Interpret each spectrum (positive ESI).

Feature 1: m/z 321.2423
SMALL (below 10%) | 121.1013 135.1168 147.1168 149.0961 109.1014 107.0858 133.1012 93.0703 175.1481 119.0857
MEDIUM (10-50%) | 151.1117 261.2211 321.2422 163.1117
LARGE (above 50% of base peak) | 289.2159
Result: The ion is C20H33O3+. (p = 1.00). Retention 10.8 min.
Peaks:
- 321.2422 C20H33O3+ precursor
- 289.2159 C19H29O2+ (loss of CH4O)
- 261.2211 C18H29O+ (loss of C2H4O2)
- 175.1481 C13H19+ (loss of C7H14O3)
- 163.1117 C11H15O+ (loss of C9H18O2)
- 151.1117 C10H15O+ (loss of C10H18O2)
- 149.0961 C10H13O+ (loss of C10H20O2)
- 147.1168 C11H15+ (loss of C9H18O3)
- 135.1168 C10H15+ (loss of C10H18O3)
- 133.1012 C10H13+ (loss of C10H20O3)
- 121.1013 C9H13+
- 119.0857 C9H11+
- 109.1014 C8H13+
- 107.0858 C8H11+
- 93.0703 C7H9+

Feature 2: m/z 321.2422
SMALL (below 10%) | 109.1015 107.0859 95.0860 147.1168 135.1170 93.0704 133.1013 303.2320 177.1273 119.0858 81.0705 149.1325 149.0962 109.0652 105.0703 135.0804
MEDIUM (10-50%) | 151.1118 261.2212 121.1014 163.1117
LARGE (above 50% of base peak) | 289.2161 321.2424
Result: The ion is C20H33O3+. (p = 1.00). Retention 10.9 min.
Peaks:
- 321.2424 C20H33O3+ precursor
- 303.2320 C20H31O2+ (loss of H2O)
- 289.2161 C19H29O2+ (loss of CH4O)
- 261.2212 C18H29O+ (loss of C2H4O2)
- 177.1273 C12H17O+ (loss of C8H16O2)
- 163.1117 C11H15O+ (loss of C9H18O2)
- 151.1118 C10H15O+ (loss of C10H18O2)
- 149.1325 C11H17+ (loss of C9H16O3)
- 149.0962 C10H13O+ (loss of C10H20O2)
- 147.1168 C11H15+ (loss of C9H18O3)
- 135.1170 C10H15+ (loss of C10H18O3)
- 135.0804 C9H11O+ (loss of C11H22O2)
- 133.1013 C10H13+ (loss of C10H20O3)
- 121.1014 C9H13+
- 119.0858 C9H11+
- 109.1015 C8H13+
- 109.0652 C7H9O+
- 107.0859 C8H11+
- 105.0703 C8H9+
- 95.0860 C7H11+
- 93.0704 C7H9+
- 81.0705 C6H9+

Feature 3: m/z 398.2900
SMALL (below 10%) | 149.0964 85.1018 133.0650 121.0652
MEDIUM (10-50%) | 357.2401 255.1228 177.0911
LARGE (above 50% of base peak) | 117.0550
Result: C22H40NO5+; most likely C22H36O5 as [M+NH4]+. No structure assigned. Likely class: Phenol ethers. (p = 0.97). Retention 11.0 min.
Peaks:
- 255.1228 C13H19O5+ (loss of C9H21N)
- 177.0911 C11H13O2+
- 149.0964 C10H13O+
- 133.0650 C9H9O+
- 121.0652 C8H9O+
- 117.0550 C5H9O3+
- 85.1018 C6H13+

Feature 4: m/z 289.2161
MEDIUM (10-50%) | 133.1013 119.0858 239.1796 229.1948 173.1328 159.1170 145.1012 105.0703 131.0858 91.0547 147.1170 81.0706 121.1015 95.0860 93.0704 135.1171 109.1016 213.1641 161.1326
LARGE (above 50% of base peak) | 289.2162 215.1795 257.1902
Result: The ion is C19H29O2+. (p = 1.00). Retention 11.1 min.
Peaks:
- 289.2162 C19H29O2+ precursor
- 257.1902 C18H25O+ (loss of CH4O)
- 239.1796 C18H23+ (loss of CH6O2)
- 229.1948 C17H25+ (loss of C2H4O2)
- 215.1795 C16H23+ (loss of C3H6O2)
- 213.1641 C16H21+ (loss of C3H8O2)
- 173.1328 C13H17+ (loss of C6H12O2)
- 161.1326 C12H17+ (loss of C7H12O2)
- 159.1170 C12H15+ (loss of C7H14O2)
- 147.1170 C11H15+ (loss of C8H14O2)
- 145.1012 C11H13+ (loss of C8H16O2)
- 135.1171 C10H15+ (loss of C9H14O2)
- 133.1013 C10H13+ (loss of C9H16O2)
- 131.0858 C10H11+ (loss of C9H18O2)
- 121.1015 C9H13+ (loss of C10H16O2)
- 119.0858 C9H11+ (loss of C10H18O2)
- 109.1016 C8H13+ (loss of C11H16O2)
- 105.0703 C8H9+ (loss of C11H20O2)
- 95.0860 C7H11+ (loss of C12H18O2)
- 93.0704 C7H9+ (loss of C12H20O2)
- 91.0547 C7H7+ (loss of C12H22O2)
- 81.0706 C6H9+

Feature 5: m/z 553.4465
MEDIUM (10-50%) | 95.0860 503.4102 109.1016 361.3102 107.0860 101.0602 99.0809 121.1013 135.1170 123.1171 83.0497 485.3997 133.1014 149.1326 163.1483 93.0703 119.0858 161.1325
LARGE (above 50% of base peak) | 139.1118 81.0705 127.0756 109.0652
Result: Ion formula probably C33H61O6+. This ion alone may not settle the call. (p = 0.77). Retention 11.2 min.
Peaks:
- 503.4102 C32H55O4+ (loss of CH6O2)
- 485.3997 C32H53O3+ (loss of CH8O3)
- 361.3102 C24H41O2+ (loss of C9H20O4)
- 163.1483 C12H19+
- 161.1325 C12H17+
- 149.1326 C11H17+
- 139.1118 C9H15O+
- 135.1170 C10H15+
- 133.1014 C10H13+
- 127.0756 C7H11O2+
- 123.1171 C9H15+
- 121.1013 C9H13+
- 119.0858 C9H11+
- 109.1016 C8H13+
- 109.0652 C7H9O+
- 107.0860 C8H11+
- 101.0602 C5H9O2+
- 99.0809 C6H11O+
- 95.0860 C7H11+
- 93.0703 C7H9+
- 83.0497 C5H7O+
- 81.0705 C6H9+

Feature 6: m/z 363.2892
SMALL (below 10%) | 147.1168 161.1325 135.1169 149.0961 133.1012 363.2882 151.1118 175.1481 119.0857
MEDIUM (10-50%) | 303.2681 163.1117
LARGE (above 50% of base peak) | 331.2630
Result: The ion is C23H39O3+. (p = 1.00). Retention 11.3 min.
Peaks:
- 363.2882 C23H39O3+ precursor
- 331.2630 C22H35O2+ (loss of CH4O)
- 303.2681 C21H35O+ (loss of C2H4O2)
- 175.1481 C13H19+ (loss of C10H20O3)
- 163.1117 C11H15O+
- 161.1325 C12H17+
- 151.1118 C10H15O+
- 149.0961 C10H13O+
- 147.1168 C11H15+
- 135.1169 C10H15+
- 133.1012 C10H13+
- 119.0857 C9H11+

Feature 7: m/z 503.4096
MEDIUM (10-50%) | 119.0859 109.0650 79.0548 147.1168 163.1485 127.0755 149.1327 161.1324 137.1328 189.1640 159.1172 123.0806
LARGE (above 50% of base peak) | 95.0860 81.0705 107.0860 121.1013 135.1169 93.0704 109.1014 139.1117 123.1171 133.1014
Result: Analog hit: Panaxatriol | CC1(C)CCCC(C)(C2CCC3(C)C2C(O)CC2C4(C)CCC(O)C(C)(C)C4C(O)CC23C)O1 | [M+H-H2O]+ | delta +44.0262 | +C2H4O. Ion formula C32H55O4+. Treat the relationship as a lead only. Retention 11.3 min.
Peaks:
- 189.1640 C14H21+
- 163.1485 C12H19+
- 161.1324 C12H17+
- 159.1172 C12H15+
- 149.1327 C11H17+
- 147.1168 C11H15+
- 139.1117 C9H15O+
- 135.1169 C10H15+
- 133.1014 C10H13+
- 123.1171 C9H15+
- 123.0806 C8H11O+
- 121.1013 C9H13+
- 119.0859 C9H11+
- 109.1014 C8H13+
- 109.0650 C7H9O+
- 107.0860 C8H11+
- 95.0860 C7H11+
- 93.0704 C7H9+
- 81.0705 C6H9+
- 79.0548 C6H7+

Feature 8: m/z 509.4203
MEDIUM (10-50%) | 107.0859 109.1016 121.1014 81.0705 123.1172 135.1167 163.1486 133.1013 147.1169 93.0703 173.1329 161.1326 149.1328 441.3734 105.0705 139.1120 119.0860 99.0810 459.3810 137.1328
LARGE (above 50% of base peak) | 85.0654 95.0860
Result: Ion formula probably C31H57O5+. (p = 0.82). Retention 11.3 min.
Peaks:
- 441.3734 C30H49O2+ (loss of CH8O3)
- 173.1329 C13H17+
- 163.1486 C12H19+
- 161.1326 C12H17+
- 149.1328 C11H17+
- 147.1169 C11H15+
- 139.1120 C9H15O+
- 137.1328 C10H17+
- 135.1167 C10H15+
- 133.1013 C10H13+
- 123.1172 C9H15+
- 121.1014 C9H13+
- 119.0860 C9H11+
- 109.1016 C8H13+
- 107.0859 C8H11+
- 105.0705 C8H9+
- 99.0810 C6H11O+
- 95.0860 C7H11+
- 93.0703 C7H9+
- 85.0654 C5H9O+
- 81.0705 C6H9+

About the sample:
Organism listed for the study: Lingulodinium
Instrument: Q Exactive
Method: positive mode
Setting: coastal pier, red tide bloom
Material: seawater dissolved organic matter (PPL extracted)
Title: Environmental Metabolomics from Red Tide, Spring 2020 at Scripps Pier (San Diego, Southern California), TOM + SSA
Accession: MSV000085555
